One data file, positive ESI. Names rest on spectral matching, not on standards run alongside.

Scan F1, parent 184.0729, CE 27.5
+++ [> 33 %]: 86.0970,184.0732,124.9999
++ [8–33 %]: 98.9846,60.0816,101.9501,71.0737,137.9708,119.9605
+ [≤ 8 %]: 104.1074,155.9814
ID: Level 2: Phosphocholine | C5H15NO4P | [M]+ | C[N+](C)(C)CCOP(=O)(O)O Isomers are not excluded. Class: Organonitrogen compounds. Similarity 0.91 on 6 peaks.
Peaks: 184.0732 precursor | 124.9999 C2H6O4P+ (C3H9N lost) | 104.1074 C5H14NO+ choline | 98.9846 H4O4P+ (C5H11N lost) | 86.0970 C5H12N+ (H3PO4 lost) | 60.0816 C3H10N+ protonated trimethylamine

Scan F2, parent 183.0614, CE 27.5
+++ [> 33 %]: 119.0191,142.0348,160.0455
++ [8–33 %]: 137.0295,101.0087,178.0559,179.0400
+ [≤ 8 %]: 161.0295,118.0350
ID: Not annotated.

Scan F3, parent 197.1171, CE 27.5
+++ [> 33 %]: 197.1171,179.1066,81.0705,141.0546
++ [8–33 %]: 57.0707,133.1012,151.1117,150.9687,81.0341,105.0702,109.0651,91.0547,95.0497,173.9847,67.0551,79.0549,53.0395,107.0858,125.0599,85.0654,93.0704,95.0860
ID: Likely formula C11H16O3 ([M+H]+, ion C11H17O3+).
Peaks: 197.1171 precursor | 179.1066 C11H15O2+ (H2O lost) | 151.1117 C10H15O+ (CH2O2 lost) | 141.0546 C7H9O3+ (C4H8 lost) | 133.1012 C10H13+ (CH2O2 + H2O lost) | 125.0599 C7H9O2+ (C4H8O lost) | 109.0651 C7H9O+ (C4H8O2 lost) | 107.0858 C8H11+ (C3H6O3 lost) | 105.0702 C8H9+ (C3H8O3 lost) | 95.0860 C7H11+ | 95.0497 C6H7O+ | 93.0704 C7H9+ | 91.0547 C7H7+ | 85.0654 C5H9O+ | 81.0705 C6H9+ | 81.0341 C5H5O+ | 79.0549 C6H7+ | 67.0551 C5H7+ | 57.0707 C4H9+ | 53.0395 C4H5+

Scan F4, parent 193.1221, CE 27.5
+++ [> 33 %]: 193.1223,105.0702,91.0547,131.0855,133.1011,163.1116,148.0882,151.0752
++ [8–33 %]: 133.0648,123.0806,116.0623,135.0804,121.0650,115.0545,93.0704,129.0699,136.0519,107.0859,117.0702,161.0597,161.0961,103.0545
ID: Composition C12H17O2+; not identified further.
Peaks: 163.1116 C11H15O+ (CH2O lost) | 161.0961 C11H13O+ (CH4O lost) | 151.0752 C9H11O2+ (C3H6 lost) | 148.0882 C10H12O+• | 136.0519 C8H8O2+• | 135.0804 C9H11O+ (C3H6O lost) | 133.1011 C10H13+ (C2H4O2 lost) | 133.0648 C9H9O+ (C3H8O lost) | 131.0855 C10H11+ (C2H6O2 lost) | 129.0699 C10H9+ (C2H8O2 lost) | 123.0806 C8H11O+ (C4H6O lost) | 121.0650 C8H9O+ (C4H8O lost) | 117.0702 C9H9+ (C3H8O2 lost) | 116.0623 C9H8+• | 115.0545 C9H7+ (C3H10O2 lost) | 107.0859 C8H11+ (C4H6O2 lost) | 105.0702 C8H9+ (C4H8O2 lost) | 103.0545 C8H7+ (C4H10O2 lost) | 93.0704 C7H9+ | 91.0547 C7H7+

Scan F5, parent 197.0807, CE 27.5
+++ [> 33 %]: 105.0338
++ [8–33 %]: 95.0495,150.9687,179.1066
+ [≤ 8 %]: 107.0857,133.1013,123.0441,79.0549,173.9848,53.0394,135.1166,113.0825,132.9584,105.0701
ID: Likely formula C10H12O4 ([M+H]+, ion C10H13O4+). Likely class: Benzene and substituted derivatives.
Structure candidates for C10H12O4 [M+H]+, most likely first: 2,3-dihydroxypropyl benzoate, O=C(OCC(O)CO)c1ccccc1: 0.22 | none of these: 0.78
Peaks: 123.0441 C7H7O2+ (C3H6O2 lost) | 107.0857 C8H11+ (C2H2O4 lost) | 105.0338 C7H5O+ (C3H8O3 lost) | 95.0495 C6H7O+ | 79.0549 C6H7+ | 53.0394 C4H5+

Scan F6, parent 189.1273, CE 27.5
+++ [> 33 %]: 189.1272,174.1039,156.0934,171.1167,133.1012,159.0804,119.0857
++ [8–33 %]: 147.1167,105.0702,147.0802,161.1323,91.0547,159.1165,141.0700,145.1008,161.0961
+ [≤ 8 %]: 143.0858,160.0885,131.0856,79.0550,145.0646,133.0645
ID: Composition C13H17O+; not identified further.
Peaks: 189.1272 precursor | 174.1039 C12H14O+• | 171.1167 C13H15+ (H2O lost) | 161.1323 C12H17+ (CO lost) | 161.0961 C11H13O+ (C2H4 lost) | 160.0885 C11H12O+• | 159.1165 C12H15+ (CH2O lost) | 159.0804 C11H11O+ (C2H6 lost) | 156.0934 C12H12+• | 147.1167 C11H15+ (C2H2O lost) | 147.0802 C10H11O+ (C3H6 lost) | 145.1008 C11H13+ (C2H4O lost) | 145.0646 C10H9O+ (C3H8 lost) | 143.0858 C11H11+ (C2H6O lost) | 141.0700 C11H9+ (C2H8O lost) | 133.1012 C10H13+ (C3H4O lost) | 133.0645 C9H9O+ (C4H8 lost) | 131.0856 C10H11+ (C3H6O lost) | 119.0857 C9H11+ (C4H6O lost) | 105.0702 C8H9+ (C5H8O lost) | 91.0547 C7H7+ (C6H10O lost) | 79.0550 C6H7+

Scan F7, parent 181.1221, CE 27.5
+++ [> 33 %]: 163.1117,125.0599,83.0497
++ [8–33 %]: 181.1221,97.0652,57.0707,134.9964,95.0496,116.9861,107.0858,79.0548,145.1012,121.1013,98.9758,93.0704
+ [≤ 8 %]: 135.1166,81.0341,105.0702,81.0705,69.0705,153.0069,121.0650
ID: Composition C11H17O2+; not identified further.
Peaks: 181.1221 precursor | 163.1117 C11H15O+ (H2O lost) | 145.1012 C11H13+ (2 H2O lost) | 135.1166 C10H15+ (CH2O2 lost) | 125.0599 C7H9O2+ (C4H8 lost) | 121.1013 C9H13+ (C2H4O2 lost) | 121.0650 C8H9O+ (C3H8O lost) | 107.0858 C8H11+ (C3H6O2 lost) | 105.0702 C8H9+ (C3H8O2 lost) | 97.0652 C6H9O+ (C5H8O lost) | 95.0496 C6H7O+ (C5H10O lost) | 93.0704 C7H9+ (C4H8O2 lost) | 83.0497 C5H7O+ (C6H10O lost) | 81.0705 C6H9+ | 81.0341 C5H5O+ | 79.0548 C6H7+ | 69.0705 C5H9+ | 57.0707 C4H9+

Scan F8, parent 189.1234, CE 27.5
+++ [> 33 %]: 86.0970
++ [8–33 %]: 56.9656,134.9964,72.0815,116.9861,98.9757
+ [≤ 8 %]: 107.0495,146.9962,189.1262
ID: Likely formula C8H16N2O3 ([M+H]+, ion C8H17N2O3+). Likely class: Carboxylic acids and derivatives.
Peaks: 107.0495 C7H7O+ (CH10N2O2 lost) | 86.0970 C5H12N+ | 72.0815 C4H10N+

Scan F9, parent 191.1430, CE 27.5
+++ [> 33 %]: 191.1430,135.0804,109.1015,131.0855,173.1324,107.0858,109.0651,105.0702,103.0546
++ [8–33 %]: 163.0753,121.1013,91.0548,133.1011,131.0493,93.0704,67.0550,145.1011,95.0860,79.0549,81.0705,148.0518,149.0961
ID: Composition C13H19O+; not identified further.
Structure candidates for C13H18O [M+H]+, most likely first: 4-(2,6,6-trimethylcyclohex-2-en-1-ylidene)but-3-en-2-one, CC(=O)C=C=C1C(C)=CCCC1(C)C: 0.23 | 4-(6,6-dimethyl-2-bicyclo[3.1.1]hept-2-enyl)but-3-en-2-one, CC(=O)C=CC1=CCC2CC1C2(C)C: 0.08 | none of these: 0.69
Peaks: 191.1430 precursor | 173.1324 C13H17+ (H2O lost) | 149.0961 C10H13O+ (C3H6 lost) | 145.1011 C11H13+ (C2H6O lost) | 135.0804 C9H11O+ (C4H8 lost) | 133.1011 C10H13+ (C3H6O lost) | 131.0855 C10H11+ (C3H8O lost) | 121.1013 C9H13+ (C4H6O lost) | 109.1015 C8H13+ (C5H6O lost) | 109.0651 C7H9O+ (C6H10 lost) | 107.0858 C8H11+ (C5H8O lost) | 105.0702 C8H9+ (C5H10O lost) | 103.0546 C8H7+ (C5H12O lost) | 95.0860 C7H11+ (C6H8O lost) | 93.0704 C7H9+ (C6H10O lost) | 91.0548 C7H7+ | 81.0705 C6H9+ | 79.0549 C6H7+ | 67.0550 C5H7+

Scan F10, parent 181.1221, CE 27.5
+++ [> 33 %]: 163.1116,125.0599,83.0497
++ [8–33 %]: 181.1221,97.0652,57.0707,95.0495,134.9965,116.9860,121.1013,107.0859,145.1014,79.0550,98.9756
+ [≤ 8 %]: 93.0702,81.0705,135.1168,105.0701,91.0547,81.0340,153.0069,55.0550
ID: Composition C11H17O2+; not identified further.
Peaks: 181.1221 precursor | 163.1116 C11H15O+ (H2O lost) | 145.1014 C11H13+ (2 H2O lost) | 135.1168 C10H15+ (CH2O2 lost) | 125.0599 C7H9O2+ (C4H8 lost) | 121.1013 C9H13+ (C2H4O2 lost) | 107.0859 C8H11+ (C3H6O2 lost) | 105.0701 C8H9+ (C3H8O2 lost) | 97.0652 C6H9O+ (C5H8O lost) | 95.0495 C6H7O+ (C5H10O lost) | 93.0702 C7H9+ (C4H8O2 lost) | 91.0547 C7H7+ (C4H10O2 lost) | 83.0497 C5H7O+ (C6H10O lost) | 81.0705 C6H9+ | 81.0340 C5H5O+ | 79.0550 C6H7+ | 57.0707 C4H9+ | 55.0550 C4H7+

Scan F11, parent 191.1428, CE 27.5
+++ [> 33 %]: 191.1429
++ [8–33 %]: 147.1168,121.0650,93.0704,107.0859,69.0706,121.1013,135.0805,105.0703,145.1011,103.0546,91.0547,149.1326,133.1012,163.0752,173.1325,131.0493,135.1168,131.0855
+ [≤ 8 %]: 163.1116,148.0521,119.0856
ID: Composition C13H19O+; not identified further.
Structure candidates, most likely first: 4-[(E)-but-2-enylidene]-3,5,5-trimethylcyclohex-2-en-1-one, CC=CC=C1C(C)=CC(=O)CC1(C)C as [M+H]+: 0.06 | 4-Oxo-.beta.-isodamascol, C=C(C)C(O)C1=C(C)C(=O)CCC1(C)C as [M+H-H2O]+: 0.04 | CC12C=CC(=O)CC1C(C)(C)C(O)CC2 as [M+H-H2O]+: 0.03 | none of these: 0.87
Peaks: 191.1429 precursor | 173.1325 C13H17+ (H2O lost) | 163.1116 C11H15O+ (C2H4 lost) | 149.1326 C11H17+ (C2H2O lost) | 147.1168 C11H15+ (C2H4O lost) | 145.1011 C11H13+ (C2H6O lost) | 135.1168 C10H15+ (C3H4O lost) | 135.0805 C9H11O+ (C4H8 lost) | 133.1012 C10H13+ (C3H6O lost) | 131.0855 C10H11+ (C3H8O lost) | 121.1013 C9H13+ (C4H6O lost) | 121.0650 C8H9O+ (C5H10 lost) | 119.0856 C9H11+ (C4H8O lost) | 107.0859 C8H11+ (C5H8O lost) | 105.0703 C8H9+ (C5H10O lost) | 103.0546 C8H7+ (C5H12O lost) | 93.0704 C7H9+ (C6H10O lost) | 91.0547 C7H7+ | 69.0706 C5H9+

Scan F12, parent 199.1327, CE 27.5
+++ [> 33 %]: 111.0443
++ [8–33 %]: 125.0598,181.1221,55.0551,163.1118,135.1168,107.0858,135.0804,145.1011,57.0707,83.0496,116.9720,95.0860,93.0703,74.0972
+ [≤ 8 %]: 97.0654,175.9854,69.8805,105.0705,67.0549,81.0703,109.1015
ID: Composition C11H19O3+; not identified further.
Peaks: 181.1221 C11H17O2+ (H2O lost) | 163.1118 C11H15O+ (2 H2O lost) | 145.1011 C11H13+ (3 H2O lost) | 135.1168 C10H15+ (CH2O2 + H2O lost) | 135.0804 C9H11O+ (C2H8O2 lost) | 125.0598 C7H9O2+ (C4H10O lost) | 111.0443 C6H7O2+ (C5H12O lost) | 109.1015 C8H13+ (C3H6O3 lost) | 107.0858 C8H11+ (C3H8O3 lost) | 105.0705 C8H9+ (C3H10O3 lost) | 97.0654 C6H9O+ | 95.0860 C7H11+ | 93.0703 C7H9+ | 83.0496 C5H7O+ | 81.0703 C6H9+ | 67.0549 C5H7+ | 57.0707 C4H9+ | 55.0551 C4H7+

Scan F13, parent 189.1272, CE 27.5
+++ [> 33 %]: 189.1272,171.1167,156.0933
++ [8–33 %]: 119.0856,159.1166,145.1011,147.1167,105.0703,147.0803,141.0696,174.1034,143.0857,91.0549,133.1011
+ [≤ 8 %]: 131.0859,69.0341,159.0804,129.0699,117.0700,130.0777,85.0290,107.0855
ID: Composition C13H17O+; not identified further.
Peaks: 189.1272 precursor | 174.1034 C12H14O+• | 171.1167 C13H15+ (H2O lost) | 159.1166 C12H15+ (CH2O lost) | 159.0804 C11H11O+ (C2H6 lost) | 156.0933 C12H12+• | 147.1167 C11H15+ (C2H2O lost) | 147.0803 C10H11O+ (C3H6 lost) | 145.1011 C11H13+ (C2H4O lost) | 143.0857 C11H11+ (C2H6O lost) | 141.0696 C11H9+ (C2H8O lost) | 133.1011 C10H13+ (C3H4O lost) | 131.0859 C10H11+ (C3H6O lost) | 129.0699 C10H9+ (C3H8O lost) | 119.0856 C9H11+ (C4H6O lost) | 117.0700 C9H9+ (C4H8O lost) | 107.0855 C8H11+ (C5H6O lost) | 105.0703 C8H9+ (C5H8O lost) | 91.0549 C7H7+ (C6H10O lost) | 69.0341 C4H5O+

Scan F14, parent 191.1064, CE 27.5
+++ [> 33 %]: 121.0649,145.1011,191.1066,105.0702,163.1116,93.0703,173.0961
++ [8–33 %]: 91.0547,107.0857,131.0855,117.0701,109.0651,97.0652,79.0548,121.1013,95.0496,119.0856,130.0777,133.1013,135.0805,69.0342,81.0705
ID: Composition C12H15O2+; not identified further.
Peaks: 191.1066 precursor | 173.0961 C12H13O+ (H2O lost) | 163.1116 C11H15O+ (CO lost) | 145.1011 C11H13+ (CH2O2 lost) | 135.0805 C9H11O+ (C3H4O lost) | 133.1013 C10H13+ (C2H2O2 lost) | 131.0855 C10H11+ (C2H4O2 lost) | 130.0777 C10H10+• | 121.1013 C9H13+ (C3H2O2 lost) | 121.0649 C8H9O+ (C4H6O lost) | 119.0856 C9H11+ (C3H4O2 lost) | 117.0701 C9H9+ (C3H6O2 lost) | 109.0651 C7H9O+ (C5H6O lost) | 107.0857 C8H11+ (C4H4O2 lost) | 105.0702 C8H9+ (C4H6O2 lost) | 97.0652 C6H9O+ (C6H6O lost) | 95.0496 C6H7O+ (C6H8O lost) | 93.0703 C7H9+ (C5H6O2 lost) | 91.0547 C7H7+ | 81.0705 C6H9+ | 79.0548 C6H7+ | 69.0342 C4H5O+

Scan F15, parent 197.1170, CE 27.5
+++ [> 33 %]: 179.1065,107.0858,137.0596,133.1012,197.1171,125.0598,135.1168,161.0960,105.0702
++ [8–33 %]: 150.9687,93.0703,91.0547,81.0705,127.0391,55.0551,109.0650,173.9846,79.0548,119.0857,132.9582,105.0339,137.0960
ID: C11H16O3, [M+H]+: Loliolide or an isomer (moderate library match). CC1(C)CC(O)CC2(C)OC(=O)C=C12. Belongs to Organoheterocyclic compounds / Benzofurans. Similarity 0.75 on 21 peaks.
Peaks: 197.1171 precursor | 179.1065 C11H15O2+ (H2O lost) | 161.0960 C11H13O+ (2 H2O lost) | 137.0960 C9H13O+ (C2H4O2 lost) | 137.0596 C8H9O2+ (C3H8O lost) | 135.1168 C10H15+ (CH2O3 lost) | 133.1012 C10H13+ (CH2O2 + H2O lost) | 119.0857 C9H11+ (C2H6O3 lost) | 109.0650 C7H9O+ (C4H8O2 lost) | 107.0858 C8H11+ (C3H6O3 lost) | 105.0702 C8H9+ (C3H8O3 lost) | 93.0703 C7H9+ | 91.0547 C7H7+ | 81.0705 C6H9+ | 79.0548 C6H7+

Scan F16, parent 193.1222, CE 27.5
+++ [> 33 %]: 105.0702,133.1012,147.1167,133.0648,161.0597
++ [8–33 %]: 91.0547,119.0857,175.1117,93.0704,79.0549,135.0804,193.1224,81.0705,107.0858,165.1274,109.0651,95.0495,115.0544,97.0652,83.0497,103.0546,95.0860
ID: Composition C12H17O2+; not identified further.
Peaks: 193.1224 precursor | 175.1117 C12H15O+ (H2O lost) | 165.1274 C11H17O+ (CO lost) | 147.1167 C11H15+ (CH2O2 lost) | 135.0804 C9H11O+ (C3H6O lost) | 133.1012 C10H13+ (C2H4O2 lost) | 133.0648 C9H9O+ (C3H8O lost) | 119.0857 C9H11+ (C3H6O2 lost) | 115.0544 C9H7+ (C3H10O2 lost) | 109.0651 C7H9O+ (C5H8O lost) | 107.0858 C8H11+ (C4H6O2 lost) | 105.0702 C8H9+ (C4H8O2 lost) | 103.0546 C8H7+ (C4H10O2 lost) | 97.0652 C6H9O+ (C6H8O lost) | 95.0860 C7H11+ (C5H6O2 lost) | 95.0495 C6H7O+ (C6H10O lost) | 93.0704 C7H9+ | 91.0547 C7H7+ | 83.0497 C5H7O+ | 81.0705 C6H9+ | 79.0549 C6H7+

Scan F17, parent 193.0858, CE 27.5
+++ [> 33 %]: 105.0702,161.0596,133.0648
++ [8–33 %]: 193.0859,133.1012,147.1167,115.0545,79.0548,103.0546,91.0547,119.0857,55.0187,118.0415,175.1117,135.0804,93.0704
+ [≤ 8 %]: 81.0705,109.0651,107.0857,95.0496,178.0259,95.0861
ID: Composition C11H13O3+; not identified further.
Peaks: 193.0859 precursor | 161.0596 C10H9O2+ (CH4O lost) | 135.0804 C9H11O+ (C2H2O2 lost) | 133.0648 C9H9O+ (C2H4O2 lost) | 119.0857 C9H11+ (C2H2O3 lost) | 118.0415 C8H6O+• | 115.0545 C9H7+ (C2H6O3 lost) | 109.0651 C7H9O+ (C4H4O2 lost) | 107.0857 C8H11+ (C3H2O3 lost) | 105.0702 C8H9+ (C3H4O3 lost) | 103.0546 C8H7+ (C3H6O3 lost) | 95.0861 C7H11+ (C4H2O3 lost) | 95.0496 C6H7O+ (C5H6O2 lost) | 93.0704 C7H9+ | 91.0547 C7H7+ | 81.0705 C6H9+ | 79.0548 C6H7+ | 55.0187 C3H3O+

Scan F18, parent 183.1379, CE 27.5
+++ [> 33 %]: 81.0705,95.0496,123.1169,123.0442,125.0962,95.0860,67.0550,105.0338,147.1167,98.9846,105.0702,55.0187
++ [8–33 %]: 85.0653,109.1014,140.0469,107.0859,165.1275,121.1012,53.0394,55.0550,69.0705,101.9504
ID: Composition C11H19O2+; not identified further.
Peaks: 165.1275 C11H17O+ (H2O lost) | 147.1167 C11H15+ (2 H2O lost) | 125.0962 C8H13O+ (C3H6O lost) | 123.1169 C9H15+ (C2H4O2 lost) | 121.1012 C9H13+ (C2H6O2 lost) | 109.1014 C8H13+ (C3H6O2 lost) | 107.0859 C8H11+ (C3H8O2 lost) | 105.0702 C8H9+ (C3H10O2 lost) | 95.0860 C7H11+ (C4H8O2 lost) | 95.0496 C6H7O+ (C5H12O lost) | 85.0653 C5H9O+ (C6H10O lost) | 81.0705 C6H9+ | 69.0705 C5H9+ | 67.0550 C5H7+ | 55.0550 C4H7+ | 55.0187 C3H3O+ | 53.0394 C4H5+

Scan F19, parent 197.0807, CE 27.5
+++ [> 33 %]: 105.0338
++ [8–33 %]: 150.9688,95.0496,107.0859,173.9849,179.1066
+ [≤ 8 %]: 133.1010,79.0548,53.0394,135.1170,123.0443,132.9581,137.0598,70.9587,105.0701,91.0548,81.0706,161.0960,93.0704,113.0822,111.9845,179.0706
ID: Likely formula C10H12O4 ([M+H]+, ion C10H13O4+). Likely class: Benzene and substituted derivatives.
Structure candidates for C10H12O4 [M+H]+, most likely first: 2,3-dihydroxypropyl benzoate, O=C(OCC(O)CO)c1ccccc1: 0.22 | none of these: 0.78
Peaks: 137.0598 C8H9O2+ (C2H4O2 lost) | 123.0443 C7H7O2+ (C3H6O2 lost) | 107.0859 C8H11+ (C2H2O4 lost) | 105.0701 C8H9+ (C2H4O4 lost) | 105.0338 C7H5O+ (C3H8O3 lost) | 95.0496 C6H7O+ | 79.0548 C6H7+ | 53.0394 C4H5+

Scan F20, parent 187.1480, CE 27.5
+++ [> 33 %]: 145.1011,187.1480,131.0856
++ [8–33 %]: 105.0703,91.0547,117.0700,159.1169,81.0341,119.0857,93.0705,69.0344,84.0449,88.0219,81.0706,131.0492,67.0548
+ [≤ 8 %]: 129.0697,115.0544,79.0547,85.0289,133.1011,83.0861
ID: Composition C14H19+; not identified further.
Peaks: 187.1480 precursor | 159.1169 C12H15+ (C2H4 lost) | 145.1011 C11H13+ (C3H6 lost) | 133.1011 C10H13+ (C4H6 lost) | 131.0856 C10H11+ (C4H8 lost) | 129.0697 C10H9+ (C4H10 lost) | 119.0857 C9H11+ (C5H8 lost) | 117.0700 C9H9+ (C5H10 lost) | 115.0544 C9H7+ (C5H12 lost) | 105.0703 C8H9+ (C6H10 lost) | 93.0705 C7H9+ (C7H10 lost) | 91.0547 C7H7+ (C7H12 lost) | 83.0861 C6H11+ | 81.0706 C6H9+ | 79.0547 C6H7+ | 67.0548 C5H7+

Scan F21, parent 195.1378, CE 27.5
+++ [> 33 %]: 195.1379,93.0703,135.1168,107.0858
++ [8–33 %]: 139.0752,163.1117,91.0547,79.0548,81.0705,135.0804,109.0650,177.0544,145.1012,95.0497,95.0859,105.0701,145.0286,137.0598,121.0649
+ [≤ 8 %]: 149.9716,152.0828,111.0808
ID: Composition C12H19O2+; not identified further.
Peaks: 195.1379 precursor | 163.1117 C11H15O+ (CH4O lost) | 152.0828 C9H12O2+• | 145.1012 C11H13+ (CH6O2 lost) | 139.0752 C8H11O2+ (C4H8 lost) | 137.0598 C8H9O2+ (C4H10 lost) | 135.1168 C10H15+ (C2H4O2 lost) | 135.0804 C9H11O+ (C3H8O lost) | 121.0649 C8H9O+ (C4H10O lost) | 111.0808 C7H11O+ (C5H8O lost) | 109.0650 C7H9O+ (C5H10O lost) | 107.0858 C8H11+ (C4H8O2 lost) | 105.0701 C8H9+ (C4H10O2 lost) | 95.0859 C7H11+ | 95.0497 C6H7O+ | 93.0703 C7H9+ | 91.0547 C7H7+ | 81.0705 C6H9+ | 79.0548 C6H7+

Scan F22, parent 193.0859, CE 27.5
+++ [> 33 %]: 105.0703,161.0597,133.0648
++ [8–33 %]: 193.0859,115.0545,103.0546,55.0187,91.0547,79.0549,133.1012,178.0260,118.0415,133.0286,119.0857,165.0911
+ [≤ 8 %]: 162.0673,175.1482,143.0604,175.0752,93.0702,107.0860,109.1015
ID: Composition C11H13O3+; not identified further.
Peaks: 193.0859 precursor | 175.0752 C11H11O2+ (H2O lost) | 165.0911 C10H13O2+ (CO lost) | 161.0597 C10H9O2+ (CH4O lost) | 133.0648 C9H9O+ (C2H4O2 lost) | 133.0286 C8H5O2+ (C3H8O lost) | 119.0857 C9H11+ (C2H2O3 lost) | 118.0415 C8H6O+• | 115.0545 C9H7+ (C2H6O3 lost) | 109.1015 C8H13+ (C3O3 lost) | 107.0860 C8H11+ (C3H2O3 lost) | 105.0703 C8H9+ (C3H4O3 lost) | 103.0546 C8H7+ (C3H6O3 lost) | 93.0702 C7H9+ | 91.0547 C7H7+ | 79.0549 C6H7+ | 55.0187 C3H3O+

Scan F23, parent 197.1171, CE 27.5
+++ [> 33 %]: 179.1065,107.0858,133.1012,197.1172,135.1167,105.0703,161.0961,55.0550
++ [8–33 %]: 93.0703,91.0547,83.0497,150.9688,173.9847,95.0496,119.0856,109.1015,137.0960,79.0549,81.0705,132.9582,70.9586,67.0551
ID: Level 3: C11H16O3 | [M+H]+ | Loliolide or isomer | CC12CC(O)CC(C)(C)C1=CC(=O)O2. (Organoheterocyclic compounds > Benzofurans). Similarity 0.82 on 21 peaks.
Peaks: 197.1172 precursor | 179.1065 C11H15O2+ (H2O lost) | 161.0961 C11H13O+ (2 H2O lost) | 137.0960 C9H13O+ (C2H4O2 lost) | 135.1167 C10H15+ (CH2O3 lost) | 133.1012 C10H13+ (CH2O2 + H2O lost) | 119.0856 C9H11+ (C2H6O3 lost) | 109.1015 C8H13+ (C3H4O3 lost) | 107.0858 C8H11+ (C3H6O3 lost) | 105.0703 C8H9+ (C3H8O3 lost) | 95.0496 C6H7O+ | 93.0703 C7H9+ | 91.0547 C7H7+ | 83.0497 C5H7O+ | 81.0705 C6H9+ | 79.0549 C6H7+

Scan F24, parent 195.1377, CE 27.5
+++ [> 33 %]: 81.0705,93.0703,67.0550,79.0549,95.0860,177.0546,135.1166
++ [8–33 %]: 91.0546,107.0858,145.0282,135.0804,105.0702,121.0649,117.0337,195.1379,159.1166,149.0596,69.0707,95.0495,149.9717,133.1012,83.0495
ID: Composition C12H19O2+; not identified further.
Peaks: 195.1379 precursor | 159.1166 C12H15+ (2 H2O lost) | 135.1166 C10H15+ (C2H4O2 lost) | 135.0804 C9H11O+ (C3H8O lost) | 133.1012 C10H13+ (C2H6O2 lost) | 121.0649 C8H9O+ (C4H10O lost) | 107.0858 C8H11+ (C4H8O2 lost) | 105.0702 C8H9+ (C4H10O2 lost) | 95.0860 C7H11+ | 95.0495 C6H7O+ | 93.0703 C7H9+ | 91.0546 C7H7+ | 83.0495 C5H7O+ | 81.0705 C6H9+ | 79.0549 C6H7+ | 69.0707 C5H9+ | 67.0550 C5H7+

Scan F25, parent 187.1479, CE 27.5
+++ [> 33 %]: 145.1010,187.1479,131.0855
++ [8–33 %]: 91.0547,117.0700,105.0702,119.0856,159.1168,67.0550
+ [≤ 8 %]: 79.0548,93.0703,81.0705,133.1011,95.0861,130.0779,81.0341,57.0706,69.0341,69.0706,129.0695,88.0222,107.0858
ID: Composition C14H19+; not identified further.
Peaks: 187.1479 precursor | 159.1168 C12H15+ (C2H4 lost) | 145.1010 C11H13+ (C3H6 lost) | 133.1011 C10H13+ (C4H6 lost) | 131.0855 C10H11+ (C4H8 lost) | 129.0695 C10H9+ (C4H10 lost) | 119.0856 C9H11+ (C5H8 lost) | 117.0700 C9H9+ (C5H10 lost) | 107.0858 C8H11+ (C6H8 lost) | 105.0702 C8H9+ (C6H10 lost) | 95.0861 C7H11+ (C7H8 lost) | 93.0703 C7H9+ (C7H10 lost) | 91.0547 C7H7+ (C7H12 lost) | 81.0705 C6H9+ | 79.0548 C6H7+ | 69.0706 C5H9+ | 67.0550 C5H7+ | 57.0706 C4H9+

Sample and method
Species named by the depositors: Opuntia dillenii
MS platform: Q Exactive
Dataset: Reference metabolome of Opuntia dillenii, several tissues, redundant spectra removed
